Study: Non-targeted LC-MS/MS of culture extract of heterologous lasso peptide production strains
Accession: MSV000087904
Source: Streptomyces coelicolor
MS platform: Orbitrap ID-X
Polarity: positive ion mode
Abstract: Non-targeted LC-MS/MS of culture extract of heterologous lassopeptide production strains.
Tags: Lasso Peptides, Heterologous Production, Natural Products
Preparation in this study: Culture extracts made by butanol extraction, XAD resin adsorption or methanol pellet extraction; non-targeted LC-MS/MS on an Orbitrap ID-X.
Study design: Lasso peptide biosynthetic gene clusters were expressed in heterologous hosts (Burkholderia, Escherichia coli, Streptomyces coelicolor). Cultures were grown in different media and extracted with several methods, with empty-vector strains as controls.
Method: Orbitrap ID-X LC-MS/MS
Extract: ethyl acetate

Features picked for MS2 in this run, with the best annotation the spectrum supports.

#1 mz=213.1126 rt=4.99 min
m/z 213.113;235 (C11H17O4+ precursor), 195.102;64 (C11H15O3+), 153.055;76 (C8H9O3+), 149.096;54 (C10H13O+), 143.034;617 (C6H7O4+), 125.023;100 (C6H5O3+), 113.023;66 (C5H5O3+), 109.065;70 (C7H9O+), 107.086;94 (C8H11+), 105.070;93 (C8H9+), 99.044;147 (C5H7O2+), 97.065;655 (C6H9O+), 97.029;270 (C5H5O2+), 95.086;74 (C7H11+), 95.049;105 (C6H7O+), 95.013;66 (C5H3O2+), 93.070;121 (C7H9+), 91.054;83 (C7H7+), 81.070;227 (C6H9+), 81.034;73 (C5H5O+), 79.054;159 (C6H7+), 71.049;149 (C4H7O+), 69.070;802 (C5H9+), 69.034;135 (C4H5O+), 67.054;149 (C5H7+), 55.054;164 (C4H7+), 55.018;999 (C3H3O+), 53.039;111 (C4H5+).
Interpretation: Composition C11H17O4+; not identified further.

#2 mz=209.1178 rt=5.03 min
m/z 209.118;77 (C12H17O3+ precursor), 153.055;124, 147.117;103, 145.101;200 (C11H13+), 133.101;115 (C10H13+), 121.101;253 (C9H13+), 119.086;304 (C9H11+), 117.960;110, 117.070;82 (C9H9+), 111.081;605 (C7H11O+), 109.065;131, 107.086;356 (C8H11+), 105.070;386 (C8H9+), 99.044;86, 97.065;169 (C6H9O+), 95.086;441 (C7H11+), 95.049;181 (C6H7O+), 93.070;999 (C7H9+), 91.054;396 (C7H7+), 83.049;82 (C5H7O+), 81.070;475 (C6H9+), 79.054;512 (C6H7+), 71.049;138 (C4H7O+), 70.065;88, 69.070;529 (C5H9+), 67.054;260 (C5H7+), 55.054;289 (C4H7+), 55.018;89.
Interpretation: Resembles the [M+H-H2O]+ spectrum of Dodecanedioic acid (O=C(O)CCCCCCCCCCC(=O)O, m/z 213.1485); the precursor differs by -H4. That gives C12H17O3+. The formula is firmer than the structure.

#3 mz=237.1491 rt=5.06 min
m/z 237.149;63 (C14H21O3+ precursor), 219.140;119, 201.128;63, 175.113;96, 153.055;62 (C8H9O3+), 145.102;61, 139.113;62 (C9H15O+), 133.102;41 (C10H13+), 123.118;69, 121.102;999 (C9H13+), 119.086;110 (C9H11+), 117.070;45 (C9H9+), 109.102;46 (C8H13+), 107.086;98 (C8H11+), 105.071;142 (C8H9+), 99.045;60 (C5H7O2+), 97.065;45 (C6H9O+), 95.086;231 (C7H11+), 95.050;53 (C6H7O+), 93.070;606 (C7H9+), 91.055;133 (C7H7+), 83.050;159 (C5H7O+), 81.070;259 (C6H9+), 79.055;216 (C6H7+), 69.070;52 (C5H9+), 67.055;139 (C5H7+), 55.935;237, 55.055;121 (C4H7+).
Interpretation: Composition C14H21O3+; not identified further.

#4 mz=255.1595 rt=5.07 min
m/z 255.160;72 (C14H23O4+ precursor), 237.149;122 (C14H21O3+), 219.139;131, 195.139;97, 185.118;220 (C10H17O3+), 167.107;140 (C10H15O2+), 141.054;83 (C7H9O3+), 139.112;76 (C9H15O+), 138.055;77, 121.101;999 (C9H13+), 119.085;126 (C9H11+), 110.060;72, 109.101;185 (C8H13+), 107.085;171 (C8H11+), 105.070;189 (C8H9+), 99.044;79 (C5H7O2+), 95.085;374 (C7H11+), 93.070;630 (C7H9+), 91.054;195 (C7H7+), 83.049;101 (C5H7O+), 81.070;380 (C6H9+), 79.054;288 (C6H7+), 71.049;198 (C4H7O+), 69.070;151 (C5H9+), 67.054;305 (C5H7+), 57.070;85 (C4H9+), 55.054;250 (C4H7+), 55.018;70 (C3H3O+).
Interpretation: Composition C14H23O4+; not identified further.

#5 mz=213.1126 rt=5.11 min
m/z 213.112;263 (C11H17O4+ precursor), 195.102;83 (C11H15O3+), 153.055;80 (C8H9O3+), 143.034;681 (C6H7O4+), 131.085;69 (C10H11+), 125.023;109 (C6H5O3+), 113.023;69 (C5H5O3+), 109.065;77 (C7H9O+), 107.085;117 (C8H11+), 105.070;124 (C8H9+), 99.044;184 (C5H7O2+), 97.065;964 (C6H9O+), 97.028;290 (C5H5O2+), 95.085;87 (C7H11+), 95.049;118 (C6H7O+), 95.013;69 (C5H3O2+), 93.070;150 (C7H9+), 91.054;106 (C7H7+), 81.070;290 (C6H9+), 81.033;92 (C5H5O+), 79.054;210 (C6H7+), 71.049;179 (C4H7O+), 69.070;942 (C5H9+), 69.033;149 (C4H5O+), 67.054;176 (C5H7+), 55.054;188 (C4H7+), 55.018;999 (C3H3O+), 53.038;122 (C4H5+).
Interpretation: Composition C11H17O4+; not identified further.

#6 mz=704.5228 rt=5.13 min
m/z 563.514;999 (C33H72O4P+), 563.359;27, 325.280;25, 313.279;26, 294.285;33, 233.231;22, 137.135;26, 135.119;47, 123.119;31, 121.103;33, 109.103;68, 97.103;36, 95.087;141, 85.102;23, 83.087;58, 81.071;101.
Interpretation: Composition C38H75NO8P+; not identified further. Likely class: Glycerophospholipids.

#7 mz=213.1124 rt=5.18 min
m/z 213.112;245 (C11H17O4+ precursor), 195.102;73 (C11H15O3+), 153.054;80 (C8H9O3+), 143.034;662 (C6H7O4+), 131.085;61 (C10H11+), 125.023;116 (C6H5O3+), 113.023;64 (C5H5O3+), 109.065;75 (C7H9O+), 107.085;114 (C8H11+), 105.070;106 (C8H9+), 99.044;162 (C5H7O2+), 97.065;807 (C6H9O+), 97.028;279 (C5H5O2+), 95.085;92 (C7H11+), 95.049;113 (C6H7O+), 95.012;73 (C5H3O2+), 93.070;144 (C7H9+), 91.054;102 (C7H7+), 81.070;286 (C6H9+), 81.033;77 (C5H5O+), 79.054;194 (C6H7+), 71.049;167 (C4H7O+), 69.070;928 (C5H9+), 69.033;147 (C4H5O+), 67.054;184 (C5H7+), 55.054;194 (C4H7+), 55.018;999 (C3H3O+), 53.038;122 (C4H5+).
Interpretation: Composition C11H17O4+; not identified further.

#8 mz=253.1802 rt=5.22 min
m/z 235.169;375 (C15H23O2+), 173.132;86, 161.132;209 (C12H17+), 159.117;156 (C12H15+), 157.101;81, 137.132;488 (C10H17+), 135.117;146 (C10H15+), 133.101;123 (C10H13+), 121.101;149 (C9H13+), 119.085;166 (C9H11+), 113.059;102 (C6H9O2+), 109.101;200 (C8H13+), 107.085;215 (C8H11+), 105.070;181 (C8H9+), 99.044;74 (C5H7O2+), 97.064;190 (C6H9O+), 95.085;837 (C7H11+), 93.070;316 (C7H9+), 91.054;118 (C7H7+), 83.085;142 (C6H11+), 83.049;393 (C5H7O+), 81.070;999 (C6H9+), 79.054;230 (C6H7+), 71.049;114 (C4H7O+), 69.070;305 (C5H9+), 67.054;454 (C5H7+), 57.070;122 (C4H9+), 55.054;468 (C4H7+).
Interpretation: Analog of b-Caryophyllene oxide (C=C1CCC2OC2(C)CCC2C1CC2(C)C); mass difference +31.9898, +O2. Ion C15H25O3+, neutral C15H24O3. Suggests two more oxygens. The formula is firmer than the structure.

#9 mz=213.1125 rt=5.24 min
m/z 213.113;239 (C11H17O4+ precursor), 195.102;61 (C11H15O3+), 153.055;80 (C8H9O3+), 149.096;51 (C10H13O+), 143.034;643 (C6H7O4+), 125.024;107 (C6H5O3+), 113.024;61 (C5H5O3+), 109.065;72 (C7H9O+), 107.086;85 (C8H11+), 105.070;87 (C8H9+), 99.044;150 (C5H7O2+), 97.065;637 (C6H9O+), 97.029;264 (C5H5O2+), 95.086;69 (C7H11+), 95.049;103 (C6H7O+), 95.013;69 (C5H3O2+), 93.070;118 (C7H9+), 91.054;86 (C7H7+), 81.070;215 (C6H9+), 81.034;76 (C5H5O+), 79.054;154 (C6H7+), 71.049;149 (C4H7O+), 69.070;796 (C5H9+), 69.034;126 (C4H5O+), 67.054;147 (C5H7+), 55.054;168 (C4H7+), 55.018;999 (C3H3O+), 53.039;102 (C4H5+).
Interpretation: Composition C11H17O4+; not identified further.

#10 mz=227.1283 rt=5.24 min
m/z 227.129;139 (C12H19O4+ precursor), 153.055;260 (C8H9O3+), 143.034;464 (C6H7O4+), 141.055;109 (C7H9O3+), 121.101;164 (C9H13+), 119.085;112 (C9H11+), 117.055;102 (C5H9O3+), 111.080;999 (C7H11O+), 109.065;137 (C7H9O+), 107.085;181 (C8H11+), 105.070;165 (C8H9+), 99.044;208 (C5H7O2+), 97.065;136 (C6H9O+), 97.028;167 (C5H5O2+), 95.085;251 (C7H11+), 93.070;492 (C7H9+), 91.054;142 (C7H7+), 86.096;117, 83.085;250 (C6H11+), 83.049;105 (C5H7O+), 81.070;407 (C6H9+), 79.054;214 (C6H7+), 71.049;174 (C4H7O+), 69.070;586 (C5H9+), 69.033;221 (C4H5O+), 67.054;166 (C5H7+), 55.054;792 (C4H7+), 55.018;542 (C3H3O+).
Interpretation: Precursor ion composition C12H19O4+; no structure assigned.

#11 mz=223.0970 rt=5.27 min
m/z 223.097;323 (C12H15O4+ precursor), 205.086;60 (C12H13O3+), 153.055;929 (C8H9O3+), 141.054;57 (C7H9O3+), 133.101;23, 125.096;23, 125.059;43 (C7H9O2+), 121.064;27, 119.085;37, 109.065;364 (C7H9O+), 107.085;128 (C8H11+), 107.049;23, 105.070;75 (C8H9+), 99.044;188 (C5H7O2+), 97.065;793 (C6H9O+), 95.085;39, 95.049;75 (C6H7O+), 93.070;78 (C7H9+), 91.054;88 (C7H7+), 83.049;92 (C5H7O+), 81.070;999 (C6H9+), 79.054;307 (C6H7+), 71.049;55 (C4H7O+), 69.070;41 (C5H9+), 67.054;67 (C5H7+), 55.054;129 (C4H7+), 55.018;52 (C3H3O+), 53.038;45 (C4H5+).
Interpretation: Composition C12H15O4+; not identified further.

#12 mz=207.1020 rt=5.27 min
m/z 153.055;156, 147.117;72, 145.101;99, 135.117;65, 133.101;188 (C10H13+), 121.101;132 (C9H13+), 119.085;187 (C9H11+), 117.070;63 (C9H9+), 111.080;306, 109.065;140 (C7H9O+), 107.085;243 (C8H11+), 105.070;332 (C8H9+), 99.044;186 (C5H7O2+), 97.065;89 (C6H9O+), 95.085;351 (C7H11+), 95.049;120 (C6H7O+), 93.070;999 (C7H9+), 91.054;330 (C7H7+), 83.049;235 (C5H7O+), 81.070;559 (C6H9+), 79.054;391 (C6H7+), 71.049;159 (C4H7O+), 70.065;64, 69.070;195 (C5H9+), 67.054;184 (C5H7+), 55.054;334 (C4H7+), 55.018;93 (C3H3O+), 53.039;58 (C4H5+).
Interpretation: Level 3: related to the [M+H]+ ion of Jasmonic acid, CCC=CCC1C(=O)CCC1CC(=O)O, with -H4 (-4.0313 Da). So [M+H]+ of C12H14O3. Probably four fewer hydrogens (two more double bonds or rings); the site is not known. Treat the relationship as a lead only.

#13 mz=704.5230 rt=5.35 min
m/z 563.515;999 (C33H72O4P+), 563.358;26, 313.280;26, 294.285;37, 135.119;41, 123.119;33, 121.103;43, 109.103;73, 97.103;47, 95.087;121, 93.071;22, 83.087;71, 81.071;104.
Interpretation: Composition C38H75NO8P+; not identified further. Likely class: Glycerophospholipids.

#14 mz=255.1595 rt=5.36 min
m/z 153.055;22, 139.112;24, 121.101;130 (C9H13+), 107.085;26, 105.070;27, 95.085;52 (C7H11+), 93.070;112 (C7H9+), 91.054;31, 83.049;27, 81.070;60 (C6H9+), 79.054;59 (C6H7+), 72.081;29, 69.070;39, 67.054;39, 57.070;999 (C4H9+), 55.054;56 (C4H7+).
Interpretation: Likely formula C14H22O4 ([M+H]+, ion C14H23O4+).

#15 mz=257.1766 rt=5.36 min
m/z 221.153;54 (C14H21O2+), 147.118;50 (C11H15+), 138.079;37, 127.038;62 (C6H7O3+), 123.117;662 (C9H15+), 121.101;59 (C9H13+), 119.085;43 (C9H11+), 109.101;45 (C8H13+), 107.086;40, 105.070;38, 99.044;44 (C5H7O2+), 97.101;44 (C7H13+), 97.065;42 (C6H9O+), 95.086;175 (C7H11+), 93.070;136 (C7H9+), 91.054;89 (C7H7+), 83.085;62 (C6H11+), 83.049;214 (C5H7O+), 82.065;40, 81.070;999 (C6H9+), 79.054;123 (C6H7+), 71.086;45 (C5H11+), 71.049;54 (C4H7O+), 69.070;128 (C5H9+), 67.054;318 (C5H7+), 58.073;49, 57.070;280 (C4H9+), 55.054;329 (C4H7+).
Interpretation: Likely formula C14H24O4 ([M+H]+, ion C14H25O4+).

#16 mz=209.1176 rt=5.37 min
m/z 209.119;40 (C12H17O3+ precursor), 147.118;47, 147.082;71, 145.102;161, 135.118;58, 133.102;122 (C10H13+), 133.066;39, 130.079;39, 121.102;170 (C9H13+), 121.066;40 (C8H9O+), 119.086;432 (C9H11+), 117.071;111 (C9H9+), 111.081;40 (C7H11O+), 109.066;58 (C7H9O+), 107.086;300 (C8H11+), 107.050;44 (C7H7O+), 105.071;476 (C8H9+), 95.086;318 (C7H11+), 95.050;129 (C6H7O+), 93.070;999 (C7H9+), 91.055;485 (C7H7+), 83.050;77 (C5H7O+), 81.070;202 (C6H9+), 79.055;318 (C6H7+), 77.039;42 (C6H5+), 69.070;182 (C5H9+), 67.055;191 (C5H7+), 55.055;186 (C4H7+).
Interpretation: Composition C12H17O3+; not identified further.

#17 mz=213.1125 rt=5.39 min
m/z 213.113;221 (C11H17O4+ precursor), 195.102;68 (C11H15O3+), 153.055;68 (C8H9O3+), 143.034;548 (C6H7O4+), 125.023;117 (C6H5O3+), 109.101;67 (C8H13+), 109.065;72 (C7H9O+), 107.085;174 (C8H11+), 105.070;112 (C8H9+), 99.044;155 (C5H7O2+), 97.065;999 (C6H9O+), 97.028;243 (C5H5O2+), 95.085;249 (C7H11+), 95.049;125 (C6H7O+), 95.013;60 (C5H3O2+), 93.070;290 (C7H9+), 91.054;128 (C7H7+), 83.049;88 (C5H7O+), 81.070;410 (C6H9+), 81.033;86 (C5H5O+), 79.054;296 (C6H7+), 71.049;198 (C4H7O+), 69.070;927 (C5H9+), 69.033;130 (C4H5O+), 67.054;317 (C5H7+), 55.054;298 (C4H7+), 55.018;797 (C3H3O+), 53.039;145 (C4H5+).
Interpretation: Composition C11H17O4+; not identified further.

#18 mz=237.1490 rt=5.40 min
m/z 237.151;48, 219.139;43, 201.129;65, 175.113;103, 173.134;37, 169.934;54, 153.055;37, 145.102;54, 131.086;51 (C10H11+), 121.102;999 (C9H13+), 119.086;74 (C9H11+), 117.071;77 (C9H9+), 117.055;59 (C5H9O3+), 107.086;76 (C8H11+), 105.071;112 (C8H9+), 99.045;55 (C5H7O2+), 95.086;82 (C7H11+), 95.049;40, 93.070;860 (C7H9+), 91.055;183 (C7H7+), 83.049;76 (C5H7O+), 81.070;140 (C6H9+), 79.055;204 (C6H7+), 71.049;82 (C4H7O+), 67.055;93 (C5H7+), 56.050;54, 55.935;203, 55.055;110 (C4H7+).
Interpretation: Composition C14H21O3+; not identified further.

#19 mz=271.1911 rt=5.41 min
m/z 235.170;78 (C15H23O2+), 161.133;82 (C12H17+), 137.133;273 (C10H17+), 135.117;62 (C10H15+), 133.101;59 (C10H13+), 127.039;89 (C6H7O3+), 123.117;50 (C9H15+), 121.101;65 (C9H13+), 119.086;82 (C9H11+), 113.060;46 (C6H9O2+), 109.101;97 (C8H13+), 107.086;102 (C8H11+), 105.070;90 (C8H9+), 99.044;54 (C5H7O2+), 97.101;65 (C7H13+), 97.065;84 (C6H9O+), 95.085;916 (C7H11+), 93.070;195 (C7H9+), 91.054;83 (C7H7+), 83.086;106 (C6H11+), 83.049;329 (C5H7O+), 81.070;999 (C6H9+), 79.054;153 (C6H7+), 71.085;70 (C5H11+), 71.049;54 (C4H7O+), 69.070;280 (C5H9+), 67.054;415 (C5H7+), 57.070;120 (C4H9+).
Interpretation: Likely formula C15H26O4 ([M+H]+, ion C15H27O4+).

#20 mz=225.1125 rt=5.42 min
m/z 153.055;496 (C8H9O3+), 141.055;100 (C7H9O3+), 133.102;94 (C10H13+), 127.075;99 (C7H11O2+), 121.101;151 (C9H13+), 119.086;93 (C9H11+), 111.080;98 (C7H11O+), 109.101;442 (C8H13+), 109.065;359 (C7H9O+), 107.086;121 (C8H11+), 105.070;155 (C8H9+), 100.112;91, 99.044;148 (C5H7O2+), 97.065;201 (C6H9O+), 95.086;171 (C7H11+), 95.049;137 (C6H7O+), 93.070;269 (C7H9+), 91.054;152 (C7H7+), 85.065;91 (C5H9O+), 83.049;185 (C5H7O+), 81.070;999 (C6H9+), 79.054;427 (C6H7+), 69.070;127 (C5H9+), 67.054;324 (C5H7+), 57.070;95 (C4H9+), 55.054;373 (C4H7+), 55.018;99 (C3H3O+), 53.039;96 (C4H5+).
Interpretation: Likely formula C12H16O4 ([M+H]+, ion C12H17O4+).
